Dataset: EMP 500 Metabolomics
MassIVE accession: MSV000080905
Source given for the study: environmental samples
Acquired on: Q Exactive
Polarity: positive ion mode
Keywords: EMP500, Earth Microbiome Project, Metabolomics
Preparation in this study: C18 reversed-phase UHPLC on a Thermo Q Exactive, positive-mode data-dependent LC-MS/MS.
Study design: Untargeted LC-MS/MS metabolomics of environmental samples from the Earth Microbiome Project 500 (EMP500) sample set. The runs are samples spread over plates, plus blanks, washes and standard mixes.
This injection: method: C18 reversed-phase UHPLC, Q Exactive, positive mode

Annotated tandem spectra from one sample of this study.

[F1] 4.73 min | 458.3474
[458.342,58]; [441.322,19]; [315.180,92] C16H27O6+; [291.231,17]; [247.206,17] C17H27O+; [209.117,24] C12H17O3+; [199.134,7]; [177.112,11];
[165.091,55] C10H13O2+; [147.080,11] C10H11O+; [133.086,75]; [121.065,84] C8H9O+; [101.071,15]; [93.070,11] C7H9+; [89.060,100]; [85.101,29] C6H13+;
[71.086,50] C5H11+; [57.070,25] C4H9+
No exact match. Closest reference: MG 18:3 ([M+NH4]+ 370.2952), shifted by +88.0524 (+C4H8O2). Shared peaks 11, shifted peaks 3. Ion C25H48NO6+, neutral C25H44O6. Treat the relationship as a lead only.

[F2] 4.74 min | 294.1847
[294.185,84] C20H24NO+ precursor; [266.190,6] C19H24N+ (loss of CO); [216.138,11] C14H18NO+ (loss of C6H6); [202.123,55] C13H16NO+ (loss of C7H8); [189.111,4]; [188.107,100] C12H14NO+; [174.091,46] C11H12NO+; [160.076,38] C10H10NO+
Likely formula C20H23NO ([M+H]+, ion C20H24NO+).

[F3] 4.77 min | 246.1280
[246.127,100] C18H16N+ precursor; [244.112,4]; [232.108,3]; [231.105,46] C17H13N+•; [230.097,3] C17H12N+ (loss of CH4); [217.089,3]; [124.087,2]
Composition C18H16N+; not identified further.

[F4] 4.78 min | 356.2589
[356.261,64] C23H34NO2+ precursor; [338.248,100] C23H32NO+ (loss of H2O); [314.247,90] C21H32NO+ (loss of C2H2O); [311.242,24]; [300.232,34] C20H30NO+ (loss of C3H4O); [286.216,20] C19H28NO+ (loss of C4H6O); [272.202,15] C18H26NO+ (loss of C5H8O); [258.185,50] C17H24NO+ (loss of C6H10O);
[244.170,27] C16H22NO+; [230.154,18] C15H20NO+; [216.139,16] C14H18NO+; [202.123,14] C13H16NO+; [174.091,17] C11H12NO+; [162.091,15] C10H12NO+; [109.101,14] C8H13+; [95.086,19] C7H11+;
[81.070,15] C6H9+; [59.061,37]
Composition C23H34NO2+; not identified further.

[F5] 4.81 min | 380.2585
[380.259,100] C25H34NO2+ precursor; [363.252,7]; [362.249,58] C25H32NO+ (loss of H2O); [352.264,16] C24H34NO+ (loss of CO); [338.248,45] C23H32NO+ (loss of C2H2O); [335.242,7]; [334.256,8]; [324.233,14] C22H30NO+ (loss of C3H4O);
[310.216,7] C21H28NO+ (loss of C4H6O); [296.201,7] C20H26NO+ (loss of C5H8O); [268.170,6] C18H22NO+; [109.101,8] C8H13+; [95.086,13] C7H11+; [89.060,14]; [81.070,7] C6H9+; [80.948,9];
[59.061,16]; [57.070,7] C4H9+
Composition C25H34NO2+; not identified further.

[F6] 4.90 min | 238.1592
[238.159,100] C17H20N+ precursor; [223.134,17] C16H17N+•; [222.128,21] C16H16N+ (loss of CH4); [211.131,2]; [210.128,25] C15H16N+ (loss of C2H4); [209.120,26] C15H15N+•; [208.112,3] C15H14N+ (loss of C2H6); [197.116,2];
[196.112,28] C14H14N+ (loss of C3H6); [195.104,5] C14H13N+•; [194.096,2] C14H12N+ (loss of C3H8); [182.097,7] C13H12N+ (loss of C4H8); [181.089,3] C13H11N+•
Likely formula C17H19N ([M+H]+, ion C17H20N+).

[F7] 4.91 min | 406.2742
[406.275,100] C27H36NO2+ precursor; [388.266,40] C27H34NO+ (loss of H2O); [388.223,6]; [387.253,6] C27H33NO+•; [378.280,17] C26H36NO+ (loss of CO); [364.264,30] C25H34NO+ (loss of C2H2O); [363.253,7]; [350.248,7] C24H32NO+ (loss of C3H4O);
[308.201,6] C21H26NO+ (loss of C6H10O); [282.186,6] C19H24NO+; [268.170,7] C18H22NO+; [135.081,6] C9H11O+; [123.117,10] C9H15+; [109.101,12] C8H13+; [101.071,6]; [95.086,16] C7H11+;
[81.070,10] C6H9+; [59.061,13]
Tentative composition C27H36NO2+.

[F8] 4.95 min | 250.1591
[250.159,100] C18H20N+ precursor; [236.142,1] C17H18N+ (loss of CH2); [235.134,11]; [234.128,12] C17H16N+ (loss of CH4); [222.128,9] C16H16N+ (loss of C2H4); [221.120,4] C16H15N+•; [220.112,1] C16H14N+ (loss of C2H6); [209.116,2];
[208.112,22] C15H14N+ (loss of C3H6); [207.104,1]; [195.101,2]; [194.097,23] C14H12N+ (loss of C4H8); [180.081,4] C13H10N+ (loss of C5H10); [80.948,2]
Likely formula C18H19N ([M+H]+, ion C18H20N+).

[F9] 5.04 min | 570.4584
[371.228,12]; [177.112,18] C8H17O4+; [133.086,63] C6H13O3+; [89.060,100] C4H9O2+; [87.044,5] C4H7O2+; [85.101,14] C6H13+; [71.086,23] C5H11+; [57.070,20] C4H9+
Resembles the [M+NH4]+ spectrum of Polidocanol (CCCCCCCCCCCCOCCOCCOCCOCCOCCOCCOCCOCCOCCO, m/z 600.4681); the precursor differs by -CH2O. 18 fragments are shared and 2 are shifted. Formula C29H60O9, [M+NH4]+. The link is tentative.

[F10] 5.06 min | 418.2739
[418.273,100] C28H36NO2+ precursor; [400.266,26] C28H34NO+ (loss of H2O); [399.253,6] C28H33NO+•; [390.281,14] C27H36NO+ (loss of CO); [376.264,32] C26H34NO+ (loss of C2H2O); [362.248,4] C25H32NO+ (loss of C3H4O); [354.282,7]; [330.278,8];
[308.201,4] C21H26NO+; [135.081,6] C9H11O+; [123.117,7] C9H15+; [119.049,4] C8H7O+; [109.101,13] C8H13+; [101.071,7]; [97.101,4] C7H13+; [95.085,15] C7H11+;
[81.070,8] C6H9+; [59.061,15]
Level 4: C28H36NO2+.

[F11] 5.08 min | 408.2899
[408.289,100] C27H38NO2+ precursor; [391.285,6]; [390.281,55] C27H36NO+ (loss of H2O); [380.295,21] C26H38NO+ (loss of CO); [367.206,7]; [366.280,44] C25H36NO+ (loss of C2H2O); [365.268,7]; [362.287,7] C26H36N+ (loss of CH2O2);
[352.264,11] C24H34NO+ (loss of C3H4O); [256.170,7] C17H22NO+; [216.138,7] C14H18NO+; [149.132,7] C11H17+; [137.133,8] C10H17+; [123.117,12] C9H15+; [109.101,14] C8H13+; [95.086,17] C7H11+;
[81.070,14] C6H9+; [59.061,14]
Composition C27H38NO2+; not identified further.

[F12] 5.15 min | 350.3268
[309.223,6]; [188.107,4]; [174.091,5]; [160.076,5]; [151.097,100] C6H15O4+; [133.086,15]; [107.070,6] C4H11O3+; [89.060,91];
[85.101,4] C6H13+; [73.029,14] C3H5O2+; [71.086,5] C5H11+; [57.070,7] C4H9+
Likely formula C19H40O4 ([M+NH4]+, ion C19H44NO4+). Class: Organooxygen compounds.
Candidates for C19H40O4 [M+NH4]+, with the chance of each: 0.50 2-[2-(2-tridecoxyethoxy)ethoxy]ethanol, CCCCCCCCCCCCCOCCOCCOCCO; 0.09 2-[2-(2-tridecan-2-yloxyethoxy)ethoxy]ethanol, CCCCCCCCCCCC(C)OCCOCCOCCO; 0.41 something else

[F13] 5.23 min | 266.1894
[266.189,100] C19H24N+ precursor; [251.162,32]; [250.159,65] C18H20N+ (loss of CH4); [238.159,4] C17H20N+ (loss of C2H4); [237.148,23]; [236.143,40] C17H18N+ (loss of C2H6); [224.144,20] C16H18N+ (loss of C3H6); [223.135,7] C16H17N+•;
[222.128,8] C16H16N+ (loss of C3H8); [210.128,16] C15H16N+ (loss of C4H8); [209.118,6]; [208.112,5] C15H14N+ (loss of C4H10); [196.112,13] C14H14N+ (loss of C5H10); [195.104,5]; [182.096,10] C13H12N+ (loss of C6H12); [87.044,4];
[82.945,3]; [80.948,11]
Likely formula C19H23N ([M+H]+, ion C19H24N+).

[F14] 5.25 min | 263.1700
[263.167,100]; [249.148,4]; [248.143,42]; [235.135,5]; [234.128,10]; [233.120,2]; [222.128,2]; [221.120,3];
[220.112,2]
Not annotated.

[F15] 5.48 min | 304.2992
[304.301,100] C21H38N+ precursor; [289.178,3]; [288.173,5]; [262.159,2]; [256.264,10]; [248.143,2]; [246.128,2]; [212.238,13] C14H30N+ (loss of C7H8);
[122.081,7]; [101.071,15]; [91.054,26] C7H7+; [89.060,3]; [85.101,3] C6H13+; [80.050,9] C5H6N+; [71.086,7] C5H11+; [59.061,5];
[58.066,11] C3H8N+; [57.070,10] C4H9+
Composition C21H38N+; not identified further.

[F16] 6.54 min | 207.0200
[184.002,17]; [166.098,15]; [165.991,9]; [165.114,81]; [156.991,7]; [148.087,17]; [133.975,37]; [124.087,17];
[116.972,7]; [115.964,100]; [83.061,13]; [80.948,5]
Unknown.

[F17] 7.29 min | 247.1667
[124.087,100] C6H10N3+; [87.977,11]; [80.948,18]
Composition C12H19N6+; not identified further.
